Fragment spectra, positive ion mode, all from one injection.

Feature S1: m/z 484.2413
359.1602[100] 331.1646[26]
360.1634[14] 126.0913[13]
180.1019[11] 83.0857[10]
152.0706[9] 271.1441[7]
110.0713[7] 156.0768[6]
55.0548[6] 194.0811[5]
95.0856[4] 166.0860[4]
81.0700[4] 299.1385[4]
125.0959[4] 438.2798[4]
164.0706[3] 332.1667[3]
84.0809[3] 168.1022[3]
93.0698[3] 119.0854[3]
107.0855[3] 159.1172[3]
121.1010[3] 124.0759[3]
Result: Composition C26H34N3O6+; not identified further. Likely class: Tetrapyrroles and derivatives. Retention 3.5 min.
Fragment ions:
m/z 55.0548 C4H7+
m/z 83.0857 C6H11+
m/z 95.0856 C7H11+
m/z 110.0713 C5H8N3+
m/z 126.0913 C7H12NO+
m/z 152.0706 C8H10NO2+
m/z 156.0768 C6H10N3O2+
m/z 166.0860 C9H12NO2+
m/z 180.1019 C10H14NO2+
m/z 194.0811 C10H12NO3+
m/z 271.1441 C16H19N2O2+
m/z 331.1646 C18H23N2O4+
m/z 359.1602 C19H23N2O5+

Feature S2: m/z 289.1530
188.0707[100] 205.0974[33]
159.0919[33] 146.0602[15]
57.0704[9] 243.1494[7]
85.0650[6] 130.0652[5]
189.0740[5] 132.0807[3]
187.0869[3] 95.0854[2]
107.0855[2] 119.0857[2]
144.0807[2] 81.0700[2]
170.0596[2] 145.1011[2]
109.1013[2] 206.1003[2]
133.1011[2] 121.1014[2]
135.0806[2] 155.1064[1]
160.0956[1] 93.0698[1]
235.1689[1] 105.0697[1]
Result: C16H20N2O3, seen as [M+H]+. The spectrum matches Trp-C5:0, CCCCC(=O)NC(Cc1c[nH]c2ccccc12)C(=O)O (MSI level 2). Retention 3.5 min.
Fragment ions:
m/z 57.0704 C4H9+
m/z 85.0650 C5H9O+
m/z 130.0652 C9H8N+ indolylmethyl (quinolinium)
m/z 132.0807 C9H10N+
m/z 144.0807 C10H10N+
m/z 146.0602 C9H8NO+
m/z 159.0919 C10H11N2+ tryptophan immonium
m/z 170.0596 C11H8NO+
m/z 187.0869 C11H11N2O+
m/z 188.0707 C11H10NO2+
m/z 205.0974 C11H13N2O2+ loss of C5H8O
m/z 243.1494 C15H19N2O+ loss of CH2O2

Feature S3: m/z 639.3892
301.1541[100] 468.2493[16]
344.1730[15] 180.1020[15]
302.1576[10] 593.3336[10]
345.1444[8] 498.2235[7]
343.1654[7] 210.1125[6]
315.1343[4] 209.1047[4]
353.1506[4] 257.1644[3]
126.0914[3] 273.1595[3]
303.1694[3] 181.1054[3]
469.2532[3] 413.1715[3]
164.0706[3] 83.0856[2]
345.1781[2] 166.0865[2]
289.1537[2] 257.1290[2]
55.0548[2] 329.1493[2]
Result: Unknown. Retention 3.5 min.

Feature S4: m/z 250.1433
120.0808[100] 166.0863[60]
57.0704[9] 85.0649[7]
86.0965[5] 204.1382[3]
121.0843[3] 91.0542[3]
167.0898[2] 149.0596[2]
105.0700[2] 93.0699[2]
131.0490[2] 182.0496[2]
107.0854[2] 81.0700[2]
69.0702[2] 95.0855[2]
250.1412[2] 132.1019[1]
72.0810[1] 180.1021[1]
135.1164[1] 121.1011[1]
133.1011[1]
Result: Composition C14H20NO3+; not identified further. Likely class: Carboxylic acids and derivatives. Retention 3.5 min.
Fragment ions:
m/z 57.0704 C4H9+
m/z 85.0649 C5H9O+
m/z 86.0965 C5H12N+
m/z 120.0808 C8H10N+
m/z 166.0863 C9H12NO2+ loss of C5H8O
m/z 250.1412 C14H20NO3+ precursor

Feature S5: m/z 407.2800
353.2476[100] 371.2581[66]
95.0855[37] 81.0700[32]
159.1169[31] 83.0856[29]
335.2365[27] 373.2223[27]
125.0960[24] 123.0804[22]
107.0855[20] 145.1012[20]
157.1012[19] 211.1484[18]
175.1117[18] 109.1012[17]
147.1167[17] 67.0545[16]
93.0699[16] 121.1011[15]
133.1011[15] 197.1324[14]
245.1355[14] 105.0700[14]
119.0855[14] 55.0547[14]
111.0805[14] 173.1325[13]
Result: C24H39O5+; most likely C24H38O5 as [M+H]+. No structure assigned. Likely class: Steroids and steroid derivatives. Retention 3.6 min.
Possible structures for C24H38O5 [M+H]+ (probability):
CC(CCC(=O)O)C1CCC2C3C(=O)C(O)C4CC(O)CCC4(C)C3CCC12C 0.14
3alpha,12beta-Dihydroxy-11-oxo-5beta-cholan-24-oic Acid, CC(CCC(=O)O)C1CCC2C3CCC4CC(O)CCC4(C)C3C(=O)C(O)C12C 0.06
7-Ketodeoxycholic acid, CC(CCC(=O)O)C1CCC2C3C(=O)CC4CC(O)CCC4(C)C3CC(O)C12C 0.04
CC(CCC(=O)O)C1CCC2C3CCC4CC(O)CCC4(C)C3CC(=O)OC12C 0.04
not listed 0.72
Fragment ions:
m/z 55.0547 C4H7+
m/z 67.0545 C5H7+
m/z 81.0700 C6H9+
m/z 83.0856 C6H11+
m/z 93.0699 C7H9+
m/z 95.0855 C7H11+
m/z 105.0700 C8H9+
m/z 107.0855 C8H11+
m/z 109.1012 C8H13+
m/z 111.0805 C7H11O+
m/z 119.0855 C9H11+
m/z 123.0804 C8H11O+
m/z 125.0960 C8H13O+
m/z 145.1012 C11H13+
m/z 147.1167 C11H15+
m/z 157.1012 C12H13+
m/z 159.1169 C12H15+
m/z 173.1325 C13H17+
m/z 175.1117 C12H15O+
m/z 197.1324 C15H17+
m/z 211.1484 C16H19+
m/z 335.2365 C24H31O+ loss of H8O4
m/z 353.2476 C24H33O2+ loss of 3 H2O
m/z 371.2581 C24H35O3+ loss of 2 H2O

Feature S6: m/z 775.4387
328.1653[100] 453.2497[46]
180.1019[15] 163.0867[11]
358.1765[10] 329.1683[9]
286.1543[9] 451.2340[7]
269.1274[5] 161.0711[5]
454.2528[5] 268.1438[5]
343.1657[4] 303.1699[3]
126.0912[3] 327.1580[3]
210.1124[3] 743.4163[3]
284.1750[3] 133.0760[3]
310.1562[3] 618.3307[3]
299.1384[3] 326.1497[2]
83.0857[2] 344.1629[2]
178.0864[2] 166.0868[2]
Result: Not annotated. Retention 3.7 min.

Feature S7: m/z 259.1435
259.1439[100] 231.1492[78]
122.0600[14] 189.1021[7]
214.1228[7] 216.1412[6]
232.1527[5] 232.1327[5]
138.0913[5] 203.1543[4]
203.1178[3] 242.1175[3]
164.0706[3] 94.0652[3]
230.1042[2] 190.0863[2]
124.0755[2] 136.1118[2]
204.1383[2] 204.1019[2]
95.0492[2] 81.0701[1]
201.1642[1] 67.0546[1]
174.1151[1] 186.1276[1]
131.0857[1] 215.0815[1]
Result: Composition C15H19N2O2+; not identified further. Retention 3.7 min.
Fragment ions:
m/z 122.0600 C7H8NO+
m/z 138.0913 C8H12NO+
m/z 189.1021 C11H13N2O+ loss of C4H6O
m/z 203.1178 C12H15N2O+ loss of C3H4O
m/z 203.1543 C13H19N2+ loss of C2O2
m/z 214.1228 C14H16NO+ loss of CH3NO
m/z 231.1492 C14H19N2O+ loss of CO
m/z 232.1327 C14H18NO2+ loss of HCN
m/z 242.1175 C15H16NO2+ loss of NH3
m/z 259.1439 C15H19N2O2+ precursor

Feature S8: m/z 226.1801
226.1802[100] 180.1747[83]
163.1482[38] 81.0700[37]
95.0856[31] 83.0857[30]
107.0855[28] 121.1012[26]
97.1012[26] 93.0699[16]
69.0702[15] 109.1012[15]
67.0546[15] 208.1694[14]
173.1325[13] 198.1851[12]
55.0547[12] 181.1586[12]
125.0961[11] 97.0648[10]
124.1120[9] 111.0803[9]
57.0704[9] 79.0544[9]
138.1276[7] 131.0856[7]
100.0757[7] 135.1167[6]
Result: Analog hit: FA 13:1;O2 | [M+H-H2O]+ | delta -0.9840 | +HN -O. That gives C13H24NO2+. Likely change: O replaced by NH (such as acid to amide). The link is tentative. Retention 3.7 min.
Fragment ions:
m/z 55.0547 C4H7+
m/z 57.0704 C4H9+
m/z 67.0546 C5H7+
m/z 69.0702 C5H9+
m/z 79.0544 C6H7+
m/z 81.0700 C6H9+
m/z 83.0857 C6H11+
m/z 93.0699 C7H9+
m/z 95.0856 C7H11+
m/z 97.0648 C6H9O+
m/z 97.1012 C7H13+
m/z 100.0757 C5H10NO+
m/z 107.0855 C8H11+
m/z 109.1012 C8H13+
m/z 111.0803 C7H11O+
m/z 124.1120 C8H14N+
m/z 125.0961 C8H13O+
m/z 138.1276 C9H16N+ loss of C4H8O2
m/z 163.1482 C12H19+ loss of CH5NO2
m/z 180.1747 C12H22N+ loss of CH2O2
m/z 181.1586 C12H21O+ loss of CH3NO
m/z 226.1802 C13H24NO2+ precursor

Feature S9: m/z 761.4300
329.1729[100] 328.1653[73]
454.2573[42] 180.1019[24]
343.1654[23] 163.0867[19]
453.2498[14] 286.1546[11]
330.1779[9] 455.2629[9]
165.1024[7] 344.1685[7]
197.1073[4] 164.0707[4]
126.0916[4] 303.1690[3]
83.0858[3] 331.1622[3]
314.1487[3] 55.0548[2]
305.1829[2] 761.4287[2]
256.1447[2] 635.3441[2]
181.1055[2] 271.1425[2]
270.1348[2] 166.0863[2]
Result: No annotation. Retention 3.7 min.

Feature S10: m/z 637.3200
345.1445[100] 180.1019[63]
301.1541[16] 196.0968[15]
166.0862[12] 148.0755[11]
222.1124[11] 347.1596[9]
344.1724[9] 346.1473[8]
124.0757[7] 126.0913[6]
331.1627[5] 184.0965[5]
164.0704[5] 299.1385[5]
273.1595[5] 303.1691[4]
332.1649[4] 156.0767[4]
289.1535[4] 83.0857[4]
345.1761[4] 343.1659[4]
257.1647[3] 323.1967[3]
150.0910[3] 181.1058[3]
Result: Unknown. Retention 3.8 min.

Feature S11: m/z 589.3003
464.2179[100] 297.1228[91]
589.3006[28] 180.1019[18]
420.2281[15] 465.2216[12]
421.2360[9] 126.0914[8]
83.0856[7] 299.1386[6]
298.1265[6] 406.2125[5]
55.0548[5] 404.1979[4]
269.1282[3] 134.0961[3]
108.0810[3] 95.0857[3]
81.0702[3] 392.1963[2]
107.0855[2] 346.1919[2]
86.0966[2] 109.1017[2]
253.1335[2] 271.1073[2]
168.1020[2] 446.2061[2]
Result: C33H41N4O6+; most likely C33H40N4O6 as [M+H]+. No structure assigned. Likely class: Tetrapyrroles and derivatives. Retention 3.8 min.
Possible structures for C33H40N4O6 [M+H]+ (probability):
CCC1=C(C)C(C=c2[nH]c(=Cc3[nH]c(CC4NC(=O)C(C)=C4CC)c(C)c3CCC(=O)O)c(CCC(=O)O)c2C)=NC1=O 0.30
not listed 0.70
Fragment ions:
m/z 55.0548 C4H7+
m/z 83.0856 C6H11+
m/z 126.0914 C7H12NO+
m/z 180.1019 C10H14NO2+
m/z 297.1228 C17H17N2O3+
m/z 299.1386 C17H19N2O3+
m/z 404.1979 C24H26N3O3+
m/z 406.2125 C24H28N3O3+
m/z 420.2281 C25H30N3O3+
m/z 464.2179 C26H30N3O5+
m/z 589.3006 C33H41N4O6+ precursor

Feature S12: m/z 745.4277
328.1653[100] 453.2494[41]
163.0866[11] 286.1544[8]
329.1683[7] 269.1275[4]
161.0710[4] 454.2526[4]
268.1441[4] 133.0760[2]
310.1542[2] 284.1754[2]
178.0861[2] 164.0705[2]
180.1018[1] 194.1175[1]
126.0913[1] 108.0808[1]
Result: No confident match or formula. Retention 3.8 min.

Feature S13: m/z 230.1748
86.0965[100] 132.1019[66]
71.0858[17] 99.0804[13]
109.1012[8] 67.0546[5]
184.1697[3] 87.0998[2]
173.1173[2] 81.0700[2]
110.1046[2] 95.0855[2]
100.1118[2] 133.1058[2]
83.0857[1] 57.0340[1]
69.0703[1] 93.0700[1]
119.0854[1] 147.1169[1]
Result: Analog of Leu-C7:0 (CCCCCCC(=O)NC(CC(C)C)C(=O)O); mass difference -14.0157, -CH2. That gives C12H23NO3 ([M+H]+). Most simply one CH2 fewer (demethylated form or lower homolog), position undetermined. Retention 3.8 min.
Fragment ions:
m/z 69.0703 C5H9+
m/z 71.0858 C5H11+
m/z 81.0700 C6H9+
m/z 86.0965 C5H12N+
m/z 95.0855 C7H11+
m/z 99.0804 C6H11O+
m/z 119.0854 C9H11+
m/z 132.1019 C6H14NO2+ loss of C6H10O
m/z 184.1697 C11H22NO+ loss of CH2O2

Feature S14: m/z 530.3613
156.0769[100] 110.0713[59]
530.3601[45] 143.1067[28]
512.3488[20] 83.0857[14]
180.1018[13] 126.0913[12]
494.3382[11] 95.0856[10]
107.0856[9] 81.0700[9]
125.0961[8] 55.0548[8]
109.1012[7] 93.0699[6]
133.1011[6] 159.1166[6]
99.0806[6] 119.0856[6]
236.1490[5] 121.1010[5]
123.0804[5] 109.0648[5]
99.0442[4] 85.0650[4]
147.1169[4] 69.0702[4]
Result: Ion formula probably C30H48N3O5+. Retention 3.8 min.
Possible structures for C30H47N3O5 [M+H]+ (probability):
His-CDCA, CC(CCC(=O)NC(Cc1cnc[nH]1)C(=O)O)C1CCC2C3C(O)CC4CC(O)CCC4(C)C3CCC12C 0.10
not listed 0.90
Fragment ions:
m/z 55.0548 C4H7+
m/z 69.0702 C5H9+
m/z 81.0700 C6H9+
m/z 83.0857 C6H11+
m/z 85.0650 C5H9O+
m/z 93.0699 C7H9+
m/z 95.0856 C7H11+
m/z 99.0442 C5H7O2+
m/z 99.0806 C6H11O+
m/z 107.0856 C8H11+
m/z 109.0648 C7H9O+
m/z 109.1012 C8H13+
m/z 110.0713 C5H8N3+
m/z 119.0856 C9H11+
m/z 123.0804 C8H11O+
m/z 125.0961 C8H13O+
m/z 126.0913 C7H12NO+
m/z 143.1067 C8H15O2+
m/z 147.1169 C11H15+
m/z 156.0769 C6H10N3O2+
m/z 159.1166 C12H15+
m/z 180.1018 C10H14NO2+
m/z 236.1490 C10H22NO5+
m/z 494.3382 C30H44N3O3+ loss of 2 H2O
m/z 512.3488 C30H46N3O4+ loss of H2O
m/z 530.3601 C30H48N3O5+ precursor

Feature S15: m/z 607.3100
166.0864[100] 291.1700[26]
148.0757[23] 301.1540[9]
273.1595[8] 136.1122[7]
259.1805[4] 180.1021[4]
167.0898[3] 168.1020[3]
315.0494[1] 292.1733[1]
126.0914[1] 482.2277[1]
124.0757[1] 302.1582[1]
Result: Composition C33H43N4O7+; not identified further. Likely class: Tetrapyrroles and derivatives. Retention 3.9 min.
Fragment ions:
m/z 136.1122 C9H14N+
m/z 148.0757 C9H10NO+
m/z 166.0864 C9H12NO2+
m/z 259.1805 C16H23N2O+
m/z 273.1595 C16H21N2O2+
m/z 291.1700 C16H23N2O3+
m/z 301.1540 C17H21N2O3+

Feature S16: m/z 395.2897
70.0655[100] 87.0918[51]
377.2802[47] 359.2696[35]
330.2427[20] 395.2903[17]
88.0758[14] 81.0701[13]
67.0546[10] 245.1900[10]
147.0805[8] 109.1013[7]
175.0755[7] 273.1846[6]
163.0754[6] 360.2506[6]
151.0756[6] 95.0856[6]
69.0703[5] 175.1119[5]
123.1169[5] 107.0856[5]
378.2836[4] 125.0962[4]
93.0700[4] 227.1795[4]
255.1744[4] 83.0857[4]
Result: C22H39N2O4+; most likely C22H38N2O4 as [M+H]+. No structure assigned. Retention 3.9 min.
Fragment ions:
m/z 67.0546 C5H7+
m/z 69.0703 C5H9+
m/z 70.0655 C4H8N+
m/z 81.0701 C6H9+
m/z 83.0857 C6H11+
m/z 87.0918 C4H11N2+
m/z 88.0758 C4H10NO+
m/z 93.0700 C7H9+
m/z 95.0856 C7H11+
m/z 107.0856 C8H11+
m/z 109.1013 C8H13+
m/z 123.1169 C9H15+
m/z 125.0962 C8H13O+
m/z 147.0805 C10H11O+
m/z 151.0756 C9H11O2+
m/z 163.0754 C10H11O2+
m/z 175.0755 C11H11O2+
m/z 175.1119 C12H15O+
m/z 245.1900 C17H25O+
m/z 330.2427 C21H32NO2+ loss of CH7NO2
m/z 359.2696 C22H35N2O2+ loss of 2 H2O
m/z 360.2506 C22H34NO3+ loss of H2O + NH3
m/z 377.2802 C22H37N2O3+ loss of H2O
m/z 395.2903 C22H39N2O4+ precursor

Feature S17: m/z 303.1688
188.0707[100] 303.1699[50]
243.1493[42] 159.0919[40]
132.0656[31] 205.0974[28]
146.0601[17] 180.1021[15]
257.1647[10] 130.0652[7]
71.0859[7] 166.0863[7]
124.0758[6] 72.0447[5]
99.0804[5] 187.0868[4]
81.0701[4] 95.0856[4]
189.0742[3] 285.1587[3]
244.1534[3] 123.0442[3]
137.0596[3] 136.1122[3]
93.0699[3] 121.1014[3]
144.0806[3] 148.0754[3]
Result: Composition C17H23N2O3+; not identified further. Retention 3.9 min.
Fragment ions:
m/z 71.0859 C5H11+
m/z 72.0447 C3H6NO+
m/z 99.0804 C6H11O+
m/z 124.0758 C7H10NO+
m/z 130.0652 C9H8N+
m/z 132.0656 C5H10NO3+
m/z 146.0601 C9H8NO+
m/z 159.0919 C10H11N2+
m/z 166.0863 C9H12NO2+
m/z 180.1021 C10H14NO2+
m/z 188.0707 C11H10NO2+
m/z 205.0974 C11H13N2O2+ loss of C6H10O
m/z 243.1493 C15H19N2O+ loss of C2H4O2
m/z 257.1647 C16H21N2O+ loss of CH2O2
m/z 303.1699 C17H23N2O3+ precursor

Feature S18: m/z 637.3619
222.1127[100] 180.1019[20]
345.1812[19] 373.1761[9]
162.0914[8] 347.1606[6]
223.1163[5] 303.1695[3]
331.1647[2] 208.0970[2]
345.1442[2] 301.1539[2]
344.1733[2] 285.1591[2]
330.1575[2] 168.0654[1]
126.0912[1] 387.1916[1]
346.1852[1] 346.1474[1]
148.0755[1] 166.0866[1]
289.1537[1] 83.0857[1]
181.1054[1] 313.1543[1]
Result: Unassigned. Retention 3.9 min.

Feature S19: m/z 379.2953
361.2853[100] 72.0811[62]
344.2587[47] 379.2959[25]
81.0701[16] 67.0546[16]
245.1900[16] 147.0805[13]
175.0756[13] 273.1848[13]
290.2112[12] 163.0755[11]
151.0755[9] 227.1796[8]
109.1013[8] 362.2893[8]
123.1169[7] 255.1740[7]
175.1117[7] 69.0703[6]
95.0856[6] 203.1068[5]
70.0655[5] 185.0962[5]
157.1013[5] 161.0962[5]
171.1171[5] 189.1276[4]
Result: C22H39N2O3+; most likely C22H38N2O3 as [M+H]+. No structure assigned. Retention 4.0 min.
Fragment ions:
m/z 67.0546 C5H7+
m/z 69.0703 C5H9+
m/z 70.0655 C4H8N+
m/z 72.0811 C4H10N+
m/z 81.0701 C6H9+
m/z 95.0856 C7H11+
m/z 109.1013 C8H13+
m/z 123.1169 C9H15+
m/z 147.0805 C10H11O+
m/z 151.0755 C9H11O2+
m/z 157.1013 C12H13+
m/z 161.0962 C11H13O+
m/z 163.0755 C10H11O2+
m/z 171.1171 C13H15+
m/z 175.0756 C11H11O2+
m/z 175.1117 C12H15O+
m/z 185.0962 C13H13O+
m/z 203.1068 C13H15O2+
m/z 245.1900 C17H25O+
m/z 290.2112 C18H28NO2+ loss of C4H11NO
m/z 344.2587 C22H34NO2+ loss of H2O + NH3
m/z 361.2853 C22H37N2O2+ loss of H2O
m/z 379.2959 C22H39N2O3+ precursor

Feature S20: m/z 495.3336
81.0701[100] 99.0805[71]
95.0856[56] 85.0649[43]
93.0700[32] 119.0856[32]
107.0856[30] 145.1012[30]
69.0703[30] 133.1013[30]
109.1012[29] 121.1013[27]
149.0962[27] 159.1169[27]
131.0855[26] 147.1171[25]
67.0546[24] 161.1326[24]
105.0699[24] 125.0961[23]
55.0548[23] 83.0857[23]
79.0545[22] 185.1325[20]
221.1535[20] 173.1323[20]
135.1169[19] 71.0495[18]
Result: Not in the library, but it fragments like a known compound (CC(CC(O)C(C)(O)C1CCC2(O)C3=CC(=O)C4CC(O)C(O)CC4(C)C3CCC12C)C(C)(O)CO) offset by -15.9949 = -O. Ion C28H47O7+, neutral C28H46O7. The link is tentative. Retention 4.0 min.
Fragment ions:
m/z 55.0548 C4H7+
m/z 67.0546 C5H7+
m/z 69.0703 C5H9+
m/z 71.0495 C4H7O+
m/z 79.0545 C6H7+
m/z 81.0701 C6H9+
m/z 83.0857 C6H11+
m/z 85.0649 C5H9O+
m/z 93.0700 C7H9+
m/z 95.0856 C7H11+
m/z 99.0805 C6H11O+
m/z 105.0699 C8H9+
m/z 107.0856 C8H11+
m/z 109.1012 C8H13+
m/z 119.0856 C9H11+
m/z 125.0961 C8H13O+
m/z 131.0855 C10H11+
m/z 145.1012 C11H13+
m/z 149.0962 C10H13O+
m/z 159.1169 C12H15+
m/z 173.1323 C13H17+

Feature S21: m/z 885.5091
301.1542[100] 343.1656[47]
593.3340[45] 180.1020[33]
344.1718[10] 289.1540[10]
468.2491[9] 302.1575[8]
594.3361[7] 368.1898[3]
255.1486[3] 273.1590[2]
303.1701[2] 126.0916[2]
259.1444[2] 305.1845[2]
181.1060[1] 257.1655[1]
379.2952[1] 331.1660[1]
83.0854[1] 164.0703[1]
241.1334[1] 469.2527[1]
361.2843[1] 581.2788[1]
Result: No annotation. Retention 4.0 min.

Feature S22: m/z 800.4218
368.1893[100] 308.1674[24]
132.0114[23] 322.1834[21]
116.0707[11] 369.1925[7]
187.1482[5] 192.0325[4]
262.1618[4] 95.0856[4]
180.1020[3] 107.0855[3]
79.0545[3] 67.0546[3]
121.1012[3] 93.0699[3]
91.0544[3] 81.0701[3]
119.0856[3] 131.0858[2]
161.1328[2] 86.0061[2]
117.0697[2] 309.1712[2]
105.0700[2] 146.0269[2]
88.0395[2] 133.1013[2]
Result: No annotation. Retention 4.0 min.

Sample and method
Sample origin: Homo sapiens
Instrument: Q Exactive
Study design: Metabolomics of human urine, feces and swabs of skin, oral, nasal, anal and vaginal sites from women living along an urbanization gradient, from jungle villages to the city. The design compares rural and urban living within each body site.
Material: feces
Clinical group: healthy
Method: C18 positive ESI, Q Exactive
Extract: ethanol-water (9:1)
Data set: Amerindians UrbanizationGradient
Accession: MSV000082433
